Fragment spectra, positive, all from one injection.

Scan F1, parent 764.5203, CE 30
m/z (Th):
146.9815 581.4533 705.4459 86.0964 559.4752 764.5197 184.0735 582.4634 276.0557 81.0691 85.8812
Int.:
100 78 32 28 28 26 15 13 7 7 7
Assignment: Likely formula C41H76NO8P ([M+Na]+, ion C41H76NNaO8P+). Class: Glycerophospholipids. Confidence 0.97. tR 506 s.
Fragment ions: 764.5197 = C41H76NNaO8P+ (precursor); 705.4459 = C38H67NaO8P+; 559.4752 = C39H61NO+•; 146.9815 = C2H5NaO4P+; 86.0964 = C5H12N+; 81.0691 = C6H9+

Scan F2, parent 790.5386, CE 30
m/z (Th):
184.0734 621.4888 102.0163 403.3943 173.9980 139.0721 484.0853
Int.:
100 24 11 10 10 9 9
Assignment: Ion formula probably C45H77NO8P+. Class: Glycerophospholipids. Confidence 0.82. tR 508 s.
Fragment ions: 184.0734 = C5H15NO4P+

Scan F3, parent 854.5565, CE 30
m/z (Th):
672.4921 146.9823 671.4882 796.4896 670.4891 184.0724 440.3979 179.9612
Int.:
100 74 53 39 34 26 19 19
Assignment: Unknown. tR 509 s.

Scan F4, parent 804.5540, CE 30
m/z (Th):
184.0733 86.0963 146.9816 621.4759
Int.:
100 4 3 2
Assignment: Lipid PC 38:7 (C46H78NO8P, [M+H]+); chains and positions are not fixed. Confidence 1.00. tR 509 s.
Fragment ions: 184.0733 = C5H15NO4P+; 86.0963 = C5H12N+

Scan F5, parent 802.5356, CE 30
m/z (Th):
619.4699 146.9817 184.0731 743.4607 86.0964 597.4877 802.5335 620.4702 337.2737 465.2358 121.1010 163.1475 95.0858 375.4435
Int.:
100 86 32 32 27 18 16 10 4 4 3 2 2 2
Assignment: Likely formula C44H78NO8P ([M+Na]+, ion C44H78NNaO8P+). Class: Glycerophospholipids. Confidence 0.95. tR 509 s.
Fragment ions: 802.5335 = C44H78NNaO8P+ (precursor); 743.4607 = C41H69NaO8P+; 597.4877 = C39H65O4+; 337.2737 = C21H37O3+; 146.9817 = C2H5NaO4P+; 86.0964 = C5H12N+

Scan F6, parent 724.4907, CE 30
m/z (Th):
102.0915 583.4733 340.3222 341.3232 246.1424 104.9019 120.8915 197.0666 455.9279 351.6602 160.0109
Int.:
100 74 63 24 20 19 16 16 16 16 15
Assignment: Level 3: PE 35:5 | C40H70NO8P | [M+H]+. tR 509 s.
Fragment ions: 102.0915 = C5H12NO+

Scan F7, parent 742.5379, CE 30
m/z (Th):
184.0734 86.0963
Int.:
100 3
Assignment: Likely formula C41H76NO8P ([M+H]+, ion C41H77NO8P+). Class: Glycerophospholipids. Confidence 0.98. tR 511 s.
Fragment ions: 184.0734 = C5H15NO4P+

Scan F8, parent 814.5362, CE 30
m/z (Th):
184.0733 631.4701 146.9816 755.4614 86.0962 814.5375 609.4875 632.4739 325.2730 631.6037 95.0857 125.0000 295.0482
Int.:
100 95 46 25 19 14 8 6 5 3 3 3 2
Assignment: Ion formula C45H78NNaO8P+; adduct and structure open. Class: Glycerophospholipids. Confidence 0.99. tR 511 s.
Fragment ions: 814.5375 = C45H78NNaO8P+ (precursor); 755.4614 = C42H69NaO8P+; 609.4875 = C40H65O4+; 325.2730 = C20H37O3+; 146.9816 = C2H5NaO4P+; 86.0962 = C5H12N+

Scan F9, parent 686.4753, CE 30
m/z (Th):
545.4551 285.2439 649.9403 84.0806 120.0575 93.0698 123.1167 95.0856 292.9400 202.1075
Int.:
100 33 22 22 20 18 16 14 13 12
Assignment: Level 3: PE 32:3 | C37H68NO8P | [M+H]+. tR 511 s.
Fragment ions: 545.4551 = C35H61O4+; 285.2439 = C20H31N+•; 202.1075 = C9H16NO4+; 123.1167 = C9H15+; 95.0856 = C7H11+; 93.0698 = C7H9+; 84.0806 = C5H10N+

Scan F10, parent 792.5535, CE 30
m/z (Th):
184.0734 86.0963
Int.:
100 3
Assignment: Ion formula probably C45H79NO8P+. tR 512 s.
Fragment ions: 184.0734 = C5H15NO4P+

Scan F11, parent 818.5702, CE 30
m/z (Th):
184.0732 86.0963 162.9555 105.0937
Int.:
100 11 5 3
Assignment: Likely formula C47H80NO8P ([M+H]+, ion C47H81NO8P+). Class: Glycerophospholipids. Confidence 0.94. tR 512 s.
Fragment ions: 184.0732 = C5H15NO4P+; 86.0963 = C5H12N+

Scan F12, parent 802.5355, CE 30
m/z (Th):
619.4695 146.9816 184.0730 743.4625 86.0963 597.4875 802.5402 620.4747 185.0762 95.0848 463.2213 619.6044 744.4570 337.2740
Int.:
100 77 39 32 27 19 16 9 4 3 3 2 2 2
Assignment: Likely formula C44H78NO8P ([M+Na]+, ion C44H78NNaO8P+). Class: Glycerophospholipids. Confidence 0.95. tR 515 s.
Fragment ions: 802.5402 = C44H78NNaO8P+ (precursor); 743.4625 = C41H69NaO8P+; 597.4875 = C39H65O4+; 146.9816 = C2H5NaO4P+; 86.0963 = C5H12N+

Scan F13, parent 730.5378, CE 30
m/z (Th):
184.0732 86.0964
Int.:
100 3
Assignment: Lipid: PC 32:2 (C40H76NO8P, [M+H]+). tR 516 s.
Fragment ions: 184.0732 = C5H15NO4P+

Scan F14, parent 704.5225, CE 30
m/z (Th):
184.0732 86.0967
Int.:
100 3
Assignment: Lipid PC 30:1 (C38H74NO8P, [M+H]+); chains and positions are not fixed. Confidence 0.99. tR 517 s.
Fragment ions: 184.0732 = C5H15NO4P+

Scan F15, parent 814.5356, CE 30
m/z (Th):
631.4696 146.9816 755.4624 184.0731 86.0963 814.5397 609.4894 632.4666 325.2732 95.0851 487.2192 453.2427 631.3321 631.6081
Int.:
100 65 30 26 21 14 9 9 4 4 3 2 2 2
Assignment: Likely formula C45H78NO8P ([M+Na]+, ion C45H78NNaO8P+). Class: Glycerophospholipids. Confidence 0.99. tR 517 s.
Fragment ions: 814.5397 = C45H78NNaO8P+ (precursor); 755.4624 = C42H69NaO8P+; 146.9816 = C2H5NaO4P+; 86.0963 = C5H12N+

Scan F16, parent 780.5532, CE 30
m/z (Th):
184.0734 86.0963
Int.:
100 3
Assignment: Likely formula C44H78NO8P ([M+H]+, ion C44H79NO8P+). Class: Glycerophospholipids. Confidence 1.00. tR 518 s.
Fragment ions: 184.0734 = C5H15NO4P+

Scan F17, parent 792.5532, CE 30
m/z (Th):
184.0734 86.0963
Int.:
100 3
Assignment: Ion formula probably C45H79NO8P+. tR 518 s.
Fragment ions: 184.0734 = C5H15NO4P+

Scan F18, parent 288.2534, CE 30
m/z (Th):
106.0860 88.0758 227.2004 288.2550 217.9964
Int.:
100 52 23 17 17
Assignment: [M+H]+ of C16H33NO3: Lauryl diethanolamide, CCCCCCCCCCCC(=O)N(CCO)CCO, or an isomer much like it. Class: Fatty Acyls. Confidence 0.99. tR 519 s.
Ranked candidates for C16H33NO3 [M+H]+: Lauryl diethanolamide, CCCCCCCCCCCC(=O)N(CCO)CCO (16%); other (84%)
Fragment ions: 288.2550 = C16H34NO3+ (precursor); 227.2004 = C14H27O2+; 106.0860 = C4H12NO2+; 88.0758 = C4H10NO+

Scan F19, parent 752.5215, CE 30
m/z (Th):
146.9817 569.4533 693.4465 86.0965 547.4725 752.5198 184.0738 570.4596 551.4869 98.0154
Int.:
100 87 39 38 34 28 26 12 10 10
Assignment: Likely formula C40H76NO8P ([M+Na]+, ion C40H76NNaO8P+). Class: Glycerophospholipids. Confidence 0.96. tR 519 s.
Fragment ions: 752.5198 = C40H76NNaO8P+ (precursor); 693.4465 = C37H67NaO8P+; 547.4725 = C35H63O4+; 146.9817 = C2H5NaO4P+; 86.0965 = C5H12N+

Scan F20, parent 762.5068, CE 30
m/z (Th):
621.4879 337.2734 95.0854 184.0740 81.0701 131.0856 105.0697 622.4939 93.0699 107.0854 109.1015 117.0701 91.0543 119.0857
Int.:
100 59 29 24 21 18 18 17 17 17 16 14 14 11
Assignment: Ion formula C43H73NO8P+; adduct and structure open. Class: Glycerophospholipids. Confidence 1.00. tR 520 s.
Fragment ions: 621.4879 = C41H65O4+; 337.2734 = C21H37O3+; 184.0740 = C5H15NO4P+; 131.0856 = C10H11+; 119.0857 = C9H11+; 117.0701 = C9H9+; 109.1015 = C8H13+; 107.0854 = C8H11+; 105.0697 = C8H9+; 95.0854 = C7H11+; 93.0699 = C7H9+; 91.0543 = C7H7+; 81.0701 = C6H9+

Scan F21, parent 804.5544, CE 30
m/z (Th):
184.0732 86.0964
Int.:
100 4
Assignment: Lipid PC 38:7 (C46H78NO8P, [M+H]+); chains and positions are not fixed. Confidence 1.00. tR 520 s.
Fragment ions: 184.0732 = C5H15NO4P+

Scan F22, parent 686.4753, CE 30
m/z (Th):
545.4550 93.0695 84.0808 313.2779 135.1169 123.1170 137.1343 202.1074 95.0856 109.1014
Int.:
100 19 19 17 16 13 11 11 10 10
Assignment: Fragments are those of a phosphatidylethanolamine. Mass fits PE 32:3, C37H68NO8P, as [M+H]+. tR 520 s.
Fragment ions: 545.4550 = C35H61O4+; 202.1074 = C9H16NO4+; 135.1169 = C10H15+; 123.1170 = C9H15+; 109.1014 = C8H13+; 95.0856 = C7H11+; 93.0695 = C7H9+; 84.0808 = C5H10N+

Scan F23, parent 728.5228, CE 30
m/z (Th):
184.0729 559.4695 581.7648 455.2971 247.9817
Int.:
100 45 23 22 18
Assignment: Level 3: PC 32:3 | C40H74NO8P | [M+H]+. tR 521 s.
Fragment ions: 559.4695 = C36H63O4+; 184.0729 = C5H15NO4P+

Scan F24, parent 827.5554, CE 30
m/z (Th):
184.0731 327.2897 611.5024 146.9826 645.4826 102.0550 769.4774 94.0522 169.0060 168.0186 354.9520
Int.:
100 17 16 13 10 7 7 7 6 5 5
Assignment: Not annotated. tR 521 s.

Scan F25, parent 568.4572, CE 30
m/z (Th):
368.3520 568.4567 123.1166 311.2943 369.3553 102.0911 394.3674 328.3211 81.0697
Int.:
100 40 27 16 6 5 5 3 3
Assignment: Ion formula probably C33H62NO6+. Confidence 0.85. tR 521 s.
Fragment ions: 568.4567 = C33H62NO6+ (precursor); 394.3674 = C25H48NO2+; 368.3520 = C23H46NO2+; 311.2943 = C20H39O2+; 123.1166 = C9H15+; 102.0911 = C5H12NO+

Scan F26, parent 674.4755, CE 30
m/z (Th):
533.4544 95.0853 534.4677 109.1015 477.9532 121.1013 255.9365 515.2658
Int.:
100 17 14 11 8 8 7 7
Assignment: Lipid: PE 31:2 (C36H68NO8P, [M+H]+). tR 521 s.
Fragment ions: 533.4544 = C34H61O4+; 121.1013 = C9H13+; 109.1015 = C8H13+; 95.0853 = C7H11+

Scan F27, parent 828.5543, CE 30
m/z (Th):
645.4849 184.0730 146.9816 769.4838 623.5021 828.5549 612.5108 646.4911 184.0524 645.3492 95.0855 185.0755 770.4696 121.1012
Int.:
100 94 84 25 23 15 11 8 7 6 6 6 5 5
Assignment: Ion formula C46H80NNaO8P+; adduct and structure open. Class: Glycerophospholipids. Confidence 0.99. tR 522 s.
Fragment ions: 828.5549 = C46H80NNaO8P+ (precursor); 770.4696 = C42H70NNaO8P+; 623.5021 = C41H67O4+; 146.9816 = C2H5NaO4P+; 121.1012 = C9H13+; 95.0855 = C7H11+

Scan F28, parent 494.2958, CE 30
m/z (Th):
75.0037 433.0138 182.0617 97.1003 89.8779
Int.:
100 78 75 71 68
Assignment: Unknown. tR 522 s.

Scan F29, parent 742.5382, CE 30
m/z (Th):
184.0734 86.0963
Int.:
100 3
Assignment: Likely formula C41H76NO8P ([M+H]+, ion C41H77NO8P+). Class: Glycerophospholipids. Confidence 0.98. tR 523 s.
Fragment ions: 184.0734 = C5H15NO4P+

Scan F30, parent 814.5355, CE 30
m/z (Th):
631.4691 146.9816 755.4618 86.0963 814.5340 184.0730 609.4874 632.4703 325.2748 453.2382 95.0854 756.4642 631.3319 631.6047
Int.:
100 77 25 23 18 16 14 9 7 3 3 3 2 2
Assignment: Likely formula C45H78NO8P ([M+Na]+, ion C45H78NNaO8P+). Class: Glycerophospholipids. Confidence 0.99. tR 523 s.
Fragment ions: 814.5340 = C45H78NNaO8P+ (precursor); 755.4618 = C42H69NaO8P+; 609.4874 = C40H65O4+; 146.9816 = C2H5NaO4P+; 86.0963 = C5H12N+

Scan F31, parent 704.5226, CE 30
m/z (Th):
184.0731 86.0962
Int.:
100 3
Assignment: Likely formula C38H74NO8P ([M+H]+, ion C38H75NO8P+). Class: Glycerophospholipids. Confidence 0.96. tR 523 s.
Fragment ions: 184.0731 = C5H15NO4P+

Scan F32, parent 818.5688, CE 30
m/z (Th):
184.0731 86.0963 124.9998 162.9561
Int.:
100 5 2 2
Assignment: Ion formula C47H81NO8P+; adduct and structure open. Class: Glycerophospholipids. Confidence 0.94. tR 523 s.
Fragment ions: 184.0731 = C5H15NO4P+; 86.0963 = C5H12N+

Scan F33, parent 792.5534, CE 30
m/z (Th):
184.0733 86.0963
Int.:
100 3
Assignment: Ion formula probably C45H79NO8P+. tR 524 s.
Fragment ions: 184.0733 = C5H15NO4P+

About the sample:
Species: Caenorhabditis elegans
Acquired on: Thermo Orbitrap ID-X Tribrid
Sample: genotype: osm-8(dr170) ptr-23(dr180) double mutant; medium: NGM plates with OP50, 51 mM NaCl; method: positive mode lipidomics, C18; material: whole worms (day 1 adults); time: day 1 adult; sample source: C.Elegans tissue
Title: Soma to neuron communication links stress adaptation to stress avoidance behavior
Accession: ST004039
